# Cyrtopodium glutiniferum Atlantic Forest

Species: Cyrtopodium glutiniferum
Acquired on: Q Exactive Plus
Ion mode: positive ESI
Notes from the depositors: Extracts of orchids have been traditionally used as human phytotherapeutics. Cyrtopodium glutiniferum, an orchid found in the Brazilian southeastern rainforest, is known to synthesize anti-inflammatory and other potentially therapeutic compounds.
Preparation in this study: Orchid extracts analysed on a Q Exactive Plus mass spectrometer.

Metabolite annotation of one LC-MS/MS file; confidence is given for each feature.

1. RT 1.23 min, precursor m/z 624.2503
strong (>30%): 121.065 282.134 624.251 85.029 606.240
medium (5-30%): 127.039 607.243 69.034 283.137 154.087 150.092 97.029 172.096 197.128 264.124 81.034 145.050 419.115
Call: C26H42NO16+; most likely C26H41NO16 as [M+H]+. No structure assigned. Class: Organooxygen compounds.
Peak assignments: 69.034 = C4H5O+; 81.034 = C5H5O+; 85.029 = C4H5O2+; 97.029 = C5H5O2+; 121.065 = C8H9O+; 127.039 = C6H7O3+; 145.050 = C6H9O4+; 150.092 = C9H12NO+; 154.087 = C8H12NO2+; 264.124 = C14H18NO4+; 282.134 = C14H20NO5+; 624.251 = precursor

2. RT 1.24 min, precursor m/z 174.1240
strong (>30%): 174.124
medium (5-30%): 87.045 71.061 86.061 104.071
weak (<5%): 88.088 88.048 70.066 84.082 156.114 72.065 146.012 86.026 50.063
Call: C7H16N3O2+; most likely C7H15N3O2 as [M+H]+. No structure assigned.
Structure candidates for C7H15N3O2 [M+H]+, most likely first: 4-[[amino(dimethylamino)methylidene]amino]butanoic acid, CN(C)C(N)=NCCCC(=O)O: 14%; none of these: 86%
Peak assignments: 70.066 = C4H8N+ (C3H8N2O2 lost); 71.061 = C3H7N2+ (C4H9NO2 lost); 86.061 = C4H8NO+ (C3H8N2O lost); 87.045 = C4H7O2+ (C3H9N3 lost); 88.088 = C3H10N3+ (C4H6O2 lost); 104.071 = C4H10NO2+ (C3H6N2 lost); 174.124 = precursor

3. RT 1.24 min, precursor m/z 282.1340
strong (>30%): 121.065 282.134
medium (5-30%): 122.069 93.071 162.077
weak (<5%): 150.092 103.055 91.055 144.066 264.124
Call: Composition C14H20NO5+; not identified further. Co-elutes with 1, which gives this ion as a fragment: possibly formed in the source.
Peak assignments: 93.071 = C7H9+ (C7H11NO5 lost); 121.065 = C8H9O+ (C6H11NO4 lost); 150.092 = C9H12NO+ (C5H8O4 lost); 162.077 = C6H12NO4+ (C8H8O lost); 282.134 = precursor

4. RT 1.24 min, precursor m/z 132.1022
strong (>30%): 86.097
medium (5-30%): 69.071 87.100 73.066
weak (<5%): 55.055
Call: Composition C6H14NO2+; not identified further. Class: Carboxylic acids and derivatives.
Peak assignments: 69.071 = C5H9+ (CH5NO2 lost); 73.066 = C4H9O+ (C2H5NO lost); 86.097 = C5H12N+ (CH2O2 lost)

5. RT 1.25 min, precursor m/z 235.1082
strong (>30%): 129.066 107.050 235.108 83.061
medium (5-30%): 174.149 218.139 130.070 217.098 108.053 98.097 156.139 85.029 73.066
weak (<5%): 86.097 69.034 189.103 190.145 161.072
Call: C12H15N2O3+; most likely C12H14N2O3 as [M+H]+. No structure assigned. Class: Carboxylic acids and derivatives.
Peak assignments: 69.034 = C4H5O+ (C8H10N2O2 lost); 73.066 = C4H9O+ (C8H6N2O2 lost); 83.061 = C4H7N2+ (C8H8O3 lost); 85.029 = C4H5O2+ (C8H10N2O lost); 98.097 = C6H12N+ (C6H3NO3 lost); 107.050 = C7H7O+ (C5H8N2O2 lost); 129.066 = C5H9N2O2+ (C7H6O lost); 189.103 = C11H13N2O+ (CH2O2 lost); 217.098 = C12H13N2O2+ (H2O lost); 235.108 = precursor

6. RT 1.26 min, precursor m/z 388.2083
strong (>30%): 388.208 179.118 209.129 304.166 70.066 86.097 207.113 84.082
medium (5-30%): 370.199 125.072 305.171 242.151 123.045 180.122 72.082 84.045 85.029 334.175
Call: Ion formula probably C17H30N3O7+.
Structure candidates for C17H29N3O7 [M+H]+, most likely first: O=C(CNCCCCC1NC(=O)C2CCCN2C1=O)C(O)C(O)C(O)CO (in silico): 14%; none of these: 86%
Peak assignments: 70.066 = C4H8N+; 72.082 = C4H10N+; 84.045 = C4H6NO+; 84.082 = C5H10N+; 85.029 = C4H5O2+; 86.097 = C5H12N+; 123.045 = C7H7O2+; 125.072 = C6H9N2O+; 179.118 = C10H15N2O+; 207.113 = C11H15N2O2+ (C6H15NO5 lost); 209.129 = C11H17N2O2+ (C6H13NO5 lost); 242.151 = C11H20N3O3+ (C6H10O4 lost); 304.166 = C16H22N3O3+ (CH8O4 lost); 370.199 = C17H28N3O6+ (H2O lost); 388.208 = precursor

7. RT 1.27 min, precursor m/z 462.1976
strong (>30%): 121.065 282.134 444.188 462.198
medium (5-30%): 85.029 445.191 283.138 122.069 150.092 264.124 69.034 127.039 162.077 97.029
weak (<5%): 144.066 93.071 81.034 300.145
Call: Composition C20H32NO11+; not identified further.
Peak assignments: 69.034 = C4H5O+; 85.029 = C4H5O2+; 97.029 = C5H5O2+; 121.065 = C8H9O+; 127.039 = C6H7O3+; 144.066 = C6H10NO3+; 150.092 = C9H12NO+; 162.077 = C6H12NO4+; 264.124 = C14H18NO4+ (C6H14O7 lost); 282.134 = C14H20NO5+ (C6H12O6 lost); 444.188 = C20H30NO10+ (H2O lost); 462.198 = precursor

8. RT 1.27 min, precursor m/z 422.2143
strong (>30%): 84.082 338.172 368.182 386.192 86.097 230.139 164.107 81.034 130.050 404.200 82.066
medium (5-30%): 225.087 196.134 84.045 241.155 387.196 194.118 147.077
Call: C17H32N3O9+; most likely C17H31N3O9 as [M+H]+. No structure assigned. Class: Carboxylic acids and derivatives.
Peak assignments: 81.034 = C5H5O+; 82.066 = C5H8N+; 84.045 = C4H6NO+; 84.082 = C5H10N+; 86.097 = C5H12N+; 130.050 = C5H8NO3+; 147.077 = C5H11N2O3+; 164.107 = C10H14NO+; 194.118 = C11H16NO2+; 196.134 = C11H18NO2+; 225.087 = C10H13N2O4+ (C7H19NO5 lost); 230.139 = C11H20NO4+ (C6H12N2O5 lost); 338.172 = C16H24N3O5+ (CH8O4 lost)

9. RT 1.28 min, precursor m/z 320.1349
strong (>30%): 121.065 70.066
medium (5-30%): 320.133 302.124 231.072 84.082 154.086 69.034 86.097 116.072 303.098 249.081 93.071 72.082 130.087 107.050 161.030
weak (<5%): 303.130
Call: Ion formula probably C13H22NO8+.
Peak assignments: 69.034 = C4H5O+; 70.066 = C4H8N+; 72.082 = C4H10N+; 84.082 = C5H10N+; 86.097 = C5H12N+; 93.071 = C7H9+; 107.050 = C7H7O+; 116.072 = C5H10NO2+; 121.065 = C8H9O+ (C5H13NO7 lost); 130.087 = C6H12NO2+ (C7H10O6 lost); 154.086 = C8H12NO2+ (C5H10O6 lost); 320.133 = precursor

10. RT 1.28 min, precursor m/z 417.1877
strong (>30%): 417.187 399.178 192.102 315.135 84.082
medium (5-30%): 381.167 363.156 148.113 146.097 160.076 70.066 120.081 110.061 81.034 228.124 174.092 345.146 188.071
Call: C18H29N2O9+ fits the precursor and fragments; [M+H]+ of C18H28N2O9. Structure not assigned.
Peak assignments: 70.066 = C4H8N+; 81.034 = C5H5O+; 84.082 = C5H10N+; 110.061 = C6H8NO+; 120.081 = C8H10N+; 146.097 = C10H12N+; 148.113 = C10H14N+; 160.076 = C10H10NO+; 174.092 = C11H12NO+; 188.071 = C11H10NO2+; 192.102 = C11H14NO2+; 228.124 = C11H18NO4+ (C7H11NO5 lost); 315.135 = C17H19N2O4+ (CH10O5 lost); 345.146 = C18H21N2O5+ (H8O4 lost); 363.156 = C18H23N2O6+ (3 H2O lost); 381.167 = C18H25N2O7+ (2 H2O lost); 399.178 = C18H27N2O8+ (H2O lost); 417.187 = precursor

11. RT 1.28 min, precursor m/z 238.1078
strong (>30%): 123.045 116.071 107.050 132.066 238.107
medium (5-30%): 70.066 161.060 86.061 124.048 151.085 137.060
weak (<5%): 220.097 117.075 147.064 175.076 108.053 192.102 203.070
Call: Composition C12H16NO4+; not identified further.
Peak assignments: 70.066 = C4H8N+ (C8H8O4 lost); 86.061 = C4H8NO+ (C8H8O3 lost); 107.050 = C7H7O+ (C5H9NO3 lost); 116.071 = C5H10NO2+ (C7H6O2 lost); 123.045 = C7H7O2+ (C5H9NO2 lost); 132.066 = C5H10NO3+ (C7H6O lost); 137.060 = C8H9O2+ (C4H7NO2 lost); 161.060 = C10H9O2+ (C2H7NO2 lost); 175.076 = C11H11O2+ (CH5NO2 lost); 192.102 = C11H14NO2+ (CH2O2 lost); 220.097 = C12H14NO3+ (H2O lost); 238.107 = precursor

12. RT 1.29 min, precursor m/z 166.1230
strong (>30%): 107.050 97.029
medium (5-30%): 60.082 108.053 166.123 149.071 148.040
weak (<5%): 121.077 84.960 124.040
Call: Composition C10H16NO+; not identified further.
Peak assignments: 60.082 = C3H10N+ (C7H6O lost); 107.050 = C7H7O+ (C3H9N lost); 166.123 = precursor

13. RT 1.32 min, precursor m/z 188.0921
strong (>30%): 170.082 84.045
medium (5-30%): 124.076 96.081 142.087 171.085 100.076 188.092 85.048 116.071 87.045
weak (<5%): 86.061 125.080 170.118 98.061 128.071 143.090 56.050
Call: Composition C8H14NO4+; not identified further. Class: Carboxylic acids and derivatives.
Peak assignments: 84.045 = C4H6NO+ (C4H8O3 lost); 86.061 = C4H8NO+ (C4H6O3 lost); 87.045 = C4H7O2+ (C4H7NO2 lost); 96.081 = C6H10N+ (C2H4O4 lost); 100.076 = C5H10NO+ (C3H4O3 lost); 116.071 = C5H10NO2+ (C3H4O2 lost); 124.076 = C7H10NO+ (CH2O2 + H2O lost); 142.087 = C7H12NO2+ (CH2O2 lost); 170.082 = C8H12NO3+ (H2O lost); 188.092 = precursor

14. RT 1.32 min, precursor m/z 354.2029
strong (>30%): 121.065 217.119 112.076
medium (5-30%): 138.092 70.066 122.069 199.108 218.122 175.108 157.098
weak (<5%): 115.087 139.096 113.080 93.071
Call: Formula C17H27N3O5 ([M+H]+), rings plus double bonds: 6. No structure assigned.
Peak assignments: 70.066 = C4H8N+; 112.076 = C6H10NO+; 115.087 = C5H11N2O+; 121.065 = C8H9O+; 138.092 = C8H12NO+; 157.098 = C7H13N2O2+ (C10H15NO3 lost); 175.108 = C7H15N2O3+ (C10H13NO2 lost); 199.108 = C9H15N2O3+ (C8H13NO2 lost); 217.119 = C9H17N2O4+ (C8H11NO lost)

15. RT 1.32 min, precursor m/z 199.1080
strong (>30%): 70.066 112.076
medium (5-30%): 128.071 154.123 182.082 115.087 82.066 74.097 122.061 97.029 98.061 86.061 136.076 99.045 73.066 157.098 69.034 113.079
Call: Composition C9H15N2O3+; not identified further.
Peak assignments: 69.034 = C4H5O+ (C5H10N2O2 lost); 70.066 = C4H8N+ (C5H7NO3 lost); 73.066 = C4H9O+ (C5H6N2O2 lost); 74.097 = C4H12N+ (C5H3NO3 lost); 82.066 = C5H8N+ (C4H7NO3 lost); 86.061 = C4H8NO+ (C5H7NO2 lost); 97.029 = C5H5O2+ (C4H10N2O lost); 98.061 = C5H8NO+ (C4H7NO2 lost); 99.045 = C5H7O2+ (C4H8N2O lost); 112.076 = C6H10NO+ (C3H5NO2 lost); 115.087 = C5H11N2O+ (C4H4O2 lost); 122.061 = C7H8NO+ (C2H7NO2 lost); 128.071 = C6H10NO2+ (C3H5NO lost); 136.076 = C8H10NO+ (CH5NO2 lost); 157.098 = C7H13N2O2+ (C2H2O lost); 182.082 = C9H12NO3+ (NH3 lost)

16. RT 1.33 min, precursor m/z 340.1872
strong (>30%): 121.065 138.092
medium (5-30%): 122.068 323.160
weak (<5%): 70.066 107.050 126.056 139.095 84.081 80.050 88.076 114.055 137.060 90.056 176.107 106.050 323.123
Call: Composition C16H26N3O5+; not identified further.
Peak assignments: 121.065 = C8H9O+; 138.092 = C8H12NO+

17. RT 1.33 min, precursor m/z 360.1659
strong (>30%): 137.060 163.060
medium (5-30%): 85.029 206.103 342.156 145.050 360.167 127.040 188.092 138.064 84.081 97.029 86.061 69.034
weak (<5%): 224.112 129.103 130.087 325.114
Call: Composition C16H26NO8+; not identified further.
Peak assignments: 69.034 = C4H5O+; 84.081 = C5H10N+; 85.029 = C4H5O2+; 86.061 = C4H8NO+; 97.029 = C5H5O2+; 127.040 = C6H7O3+; 130.087 = C6H12NO2+; 137.060 = C8H9O2+; 145.050 = C6H9O4+; 163.060 = C6H11O5+ (C10H15NO3 lost); 188.092 = C8H14NO4+ (C8H12O4 lost); 206.103 = C8H16NO5+ (C8H10O3 lost); 342.156 = C16H24NO7+ (H2O lost); 360.167 = precursor

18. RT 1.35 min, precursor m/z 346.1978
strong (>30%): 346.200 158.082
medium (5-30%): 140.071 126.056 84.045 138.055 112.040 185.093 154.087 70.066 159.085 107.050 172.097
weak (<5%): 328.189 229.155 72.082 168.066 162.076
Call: C15H28N3O6+; most likely C15H27N3O6 as [M+H]+. No structure assigned. Class: Carboxylic acids and derivatives.
Peak assignments: 70.066 = C4H8N+; 72.082 = C4H10N+; 84.045 = C4H6NO+; 107.050 = C7H7O+; 112.040 = C5H6NO2+; 126.056 = C6H8NO2+; 138.055 = C7H8NO2+; 140.071 = C7H10NO2+; 154.087 = C8H12NO2+ (C7H16N2O4 lost); 158.082 = C7H12NO3+ (C8H16N2O3 lost); 162.076 = C6H12NO4+ (C9H16N2O2 lost); 168.066 = C8H10NO3+ (C7H18N2O3 lost); 172.097 = C8H14NO3+ (C7H14N2O3 lost); 185.093 = C8H13N2O3+ (C7H15NO3 lost); 229.155 = C11H21N2O3+ (C4H7NO3 lost); 328.189 = C15H26N3O5+ (H2O lost); 346.200 = precursor

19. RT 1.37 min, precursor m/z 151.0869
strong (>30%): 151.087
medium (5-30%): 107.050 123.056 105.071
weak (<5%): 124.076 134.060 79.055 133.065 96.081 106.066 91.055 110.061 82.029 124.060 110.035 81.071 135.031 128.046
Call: Composition C8H11N2O+; not identified further.
Peak assignments: 79.055 = C6H7+ (C2H4N2O lost); 81.071 = C6H9+ (C2H2N2O lost); 82.029 = C4H4NO+ (C4H7N lost); 91.055 = C7H7+ (CH4N2O lost); 96.081 = C6H10N+ (C2HNO lost); 106.066 = C7H8N+ (CH3NO lost); 107.050 = C7H7O+ (CH4N2 lost); 110.061 = C6H8NO+ (C2H3N lost); 123.056 = C6H7N2O+ (C2H4 lost); 124.076 = C7H10NO+ (HCN lost); 134.060 = C8H8NO+ (NH3 lost); 151.087 = precursor

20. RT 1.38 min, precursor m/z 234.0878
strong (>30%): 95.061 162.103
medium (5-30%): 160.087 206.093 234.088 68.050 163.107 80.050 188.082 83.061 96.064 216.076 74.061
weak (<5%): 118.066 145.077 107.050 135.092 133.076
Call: C11H12N3O3+; most likely C11H11N3O3 as [M+H]+. No structure assigned.
Structure candidates for C11H11N3O3 [M+H]+, most likely first: O=Cc1cccn1C(Cc1cnc[nH]1)C(=O)O (in silico): 13%; none of these: 87%
Peak assignments: 68.050 = C4H6N+ (C7H6N2O3 lost); 74.061 = C3H8NO+ (C8H4N2O2 lost); 80.050 = C5H6N+ (C6H6N2O3 lost); 83.061 = C4H7N2+ (C7H5NO3 lost); 95.061 = C5H7N2+ (C6H5NO3 lost); 118.066 = C8H8N+ (C3H4N2O3 lost); 145.077 = C9H9N2+ (C2H3NO3 lost); 160.087 = C9H10N3+ (C2H2O3 lost); 162.103 = C9H12N3+ (C2O3 lost); 188.082 = C10H10N3O+ (CH2O2 lost); 206.093 = C10H12N3O2+ (CO lost); 234.088 = precursor

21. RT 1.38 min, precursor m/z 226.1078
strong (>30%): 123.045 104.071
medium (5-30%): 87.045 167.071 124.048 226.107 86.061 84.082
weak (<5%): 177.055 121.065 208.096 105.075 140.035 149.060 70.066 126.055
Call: C11H16NO4+; most likely C11H15NO4 as [M+H]+. No structure assigned.
Peak assignments: 84.082 = C5H10N+ (C6H6O4 lost); 86.061 = C4H8NO+ (C7H8O3 lost); 87.045 = C4H7O2+ (C7H9NO2 lost); 104.071 = C4H10NO2+ (C7H6O2 lost); 123.045 = C7H7O2+ (C4H9NO2 lost); 167.071 = C9H11O3+ (C2H5NO lost); 226.107 = precursor

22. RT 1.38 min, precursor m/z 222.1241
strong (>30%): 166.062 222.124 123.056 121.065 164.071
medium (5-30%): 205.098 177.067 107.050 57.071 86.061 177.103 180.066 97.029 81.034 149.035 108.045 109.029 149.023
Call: Ion formula probably C11H16N3O2+.
Peak assignments: 57.071 = C4H9+ (C7H7N3O2 lost); 81.034 = C5H5O+ (C6H11N3O lost); 86.061 = C4H8NO+ (C7H8N2O lost); 97.029 = C5H5O2+ (C6H11N3 lost); 107.050 = C7H7O+ (C4H9N3O lost); 108.045 = C6H6NO+ (C5H10N2O lost); 109.029 = C6H5O2+ (C5H11N3 lost); 121.065 = C8H9O+ (C3H7N3O lost); 123.056 = C6H7N2O+ (C5H9NO lost); 149.035 = C7H5N2O2+ (C4H11N lost); 164.071 = C9H10NO2+ (C2H6N2 lost); 166.062 = C7H8N3O2+ (C4H8 lost); 177.067 = C9H9N2O2+ (C2H7N lost); 177.103 = C10H13N2O+ (CH3NO lost); 205.098 = C11H13N2O2+ (NH3 lost); 222.124 = precursor

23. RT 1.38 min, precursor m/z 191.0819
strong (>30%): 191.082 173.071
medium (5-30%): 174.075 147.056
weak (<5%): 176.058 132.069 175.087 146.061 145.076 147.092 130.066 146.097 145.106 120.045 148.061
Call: C10H11N2O2+; most likely C10H10N2O2 as [M+H]+. No structure assigned.
Structure candidates for C10H10N2O2 [M+H]+, most likely first: 2-[(1S)-1-hydroxyethyl]-1H-quinazolin-4-one, CC(O)c1nc(O)c2ccccc2n1: 20%; none of these: 80%
Peak assignments: 147.056 = C8H7N2O+ (C2H4O lost); 173.071 = C10H9N2O+ (H2O lost); 191.082 = precursor

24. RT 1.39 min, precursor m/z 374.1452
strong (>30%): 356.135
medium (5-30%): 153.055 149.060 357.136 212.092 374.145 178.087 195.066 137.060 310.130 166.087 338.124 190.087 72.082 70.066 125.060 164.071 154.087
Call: C16H24NO9+; most likely C16H23NO9 as [M+H]+. No structure assigned.
Peak assignments: 70.066 = C4H8N+; 72.082 = C4H10N+; 125.060 = C7H9O2+; 137.060 = C8H9O2+; 149.060 = C9H9O2+; 153.055 = C8H9O3+; 154.087 = C8H12NO2+; 164.071 = C9H10NO2+; 166.087 = C9H12NO2+; 178.087 = C10H12NO2+ (C6H12O7 lost); 190.087 = C11H12NO2+ (C5H12O7 lost); 195.066 = C10H11O4+ (C6H13NO5 lost); 212.092 = C10H14NO4+ (C6H10O5 lost); 310.130 = C15H20NO6+ (CH2O2 + H2O lost); 338.124 = C16H20NO7+ (2 H2O lost); 356.135 = C16H22NO8+ (H2O lost); 374.145 = precursor

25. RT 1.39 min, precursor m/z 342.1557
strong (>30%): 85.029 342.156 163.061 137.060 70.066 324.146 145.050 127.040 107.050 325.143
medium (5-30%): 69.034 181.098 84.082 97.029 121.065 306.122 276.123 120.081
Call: Composition C16H24NO7+; not identified further.
Peak assignments: 69.034 = C4H5O+; 70.066 = C4H8N+; 84.082 = C5H10N+; 85.029 = C4H5O2+; 97.029 = C5H5O2+; 107.050 = C7H7O+; 120.081 = C8H10N+; 121.065 = C8H9O+; 127.040 = C6H7O3+; 137.060 = C8H9O2+; 145.050 = C6H9O4+ (C10H15NO3 lost); 163.061 = C6H11O5+ (C10H13NO2 lost); 324.146 = C16H22NO6+ (H2O lost); 342.156 = precursor

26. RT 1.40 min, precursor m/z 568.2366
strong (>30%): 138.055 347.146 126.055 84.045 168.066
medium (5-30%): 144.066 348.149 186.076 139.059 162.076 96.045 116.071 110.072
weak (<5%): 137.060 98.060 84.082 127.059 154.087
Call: C22H38N3O14+; most likely C22H37N3O14 as [M+H]+. No structure assigned. Class: Organooxygen compounds.
Structure candidates for C22H37N3O14 [M+H]+, most likely first: (NAG)(NAM)-A, CC(=O)NC1C(OC2C(CO)OC(O)C(NC(C)=O)C2OC(C)C(=O)NC(C)C(=O)O)OC(CO)C(O)C1O: 11%; CC(=O)NC1C(O)OC(CO)C(OC2OC(CO)C(O)C(OC(C)C(=O)NC(C)C(=O)O)C2NC(C)=O)C1O (in silico): 5%; none of these: 84%
Peak assignments: 84.045 = C4H6NO+; 96.045 = C5H6NO+; 98.060 = C5H8NO+; 110.072 = C5H8N3+; 116.071 = C5H10NO2+; 126.055 = C6H8NO2+; 137.060 = C8H9O2+; 138.055 = C7H8NO2+; 144.066 = C6H10NO3+; 162.076 = C6H12NO4+; 168.066 = C8H10NO3+; 186.076 = C8H12NO4+; 347.146 = C14H23N2O8+

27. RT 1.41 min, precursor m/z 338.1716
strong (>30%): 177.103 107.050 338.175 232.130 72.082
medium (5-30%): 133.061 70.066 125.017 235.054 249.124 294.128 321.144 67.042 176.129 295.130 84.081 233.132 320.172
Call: C16H24N3O5+; most likely C16H23N3O5 as [M+H]+. No structure assigned.
Peak assignments: 70.066 = C4H8N+; 72.082 = C4H10N+; 84.081 = C5H10N+; 107.050 = C7H7O+; 133.061 = C4H9N2O3+; 176.129 = C8H18NO3+ (C8H6N2O2 lost); 177.103 = C10H13N2O+ (C6H11NO4 lost); 232.130 = C9H18N3O4+ (C7H6O lost); 249.124 = C13H17N2O3+ (C3H7NO2 lost); 295.130 = C14H19N2O5+ (C2H5N lost); 338.175 = precursor

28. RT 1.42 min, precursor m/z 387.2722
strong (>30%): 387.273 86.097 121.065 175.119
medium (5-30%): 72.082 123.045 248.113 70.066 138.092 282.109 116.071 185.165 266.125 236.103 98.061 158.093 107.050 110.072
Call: C17H35N6O4+; most likely C17H34N6O4 as [M+H]+. No structure assigned. Class: Polypeptides.
Peak assignments: 70.066 = C4H8N+; 72.082 = C4H10N+; 86.097 = C5H12N+; 98.061 = C5H8NO+; 107.050 = C7H7O+; 110.072 = C5H8N3+; 116.071 = C5H10NO2+; 121.065 = C8H9O+; 123.045 = C7H7O2+; 138.092 = C8H12NO+; 158.093 = C6H12N3O2+; 175.119 = C6H15N4O2+; 185.165 = C10H21N2O+; 387.273 = precursor

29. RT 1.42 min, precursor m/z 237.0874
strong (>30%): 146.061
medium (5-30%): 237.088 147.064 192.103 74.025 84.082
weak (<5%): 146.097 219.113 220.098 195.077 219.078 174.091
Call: Composition C11H13N2O4+; not identified further.
Structure candidates for C11H12N2O4 [M+H]+, most likely first: 3-(3-hydroxy-2-oxo-2,3-dihydro-1H-indol-3-yl)-alanine, NC(CC1(O)C(=O)Nc2ccccc21)C(=O)O: 34%; O=C(O)C(Cc1c[nH]c2ccc(O)cc12)NO: 6%; Formylkynurenine, NC(CC(=O)c1ccccc1NC=O)C(=O)O: 4%; none of these: 56%
Peak assignments: 74.025 = C2H4NO2+ (C9H9NO2 lost); 84.082 = C5H10N+ (C6H3NO4 lost); 146.061 = C9H8NO+ (C2H5NO3 lost); 146.097 = C10H12N+ (CHNO4 lost); 237.088 = precursor
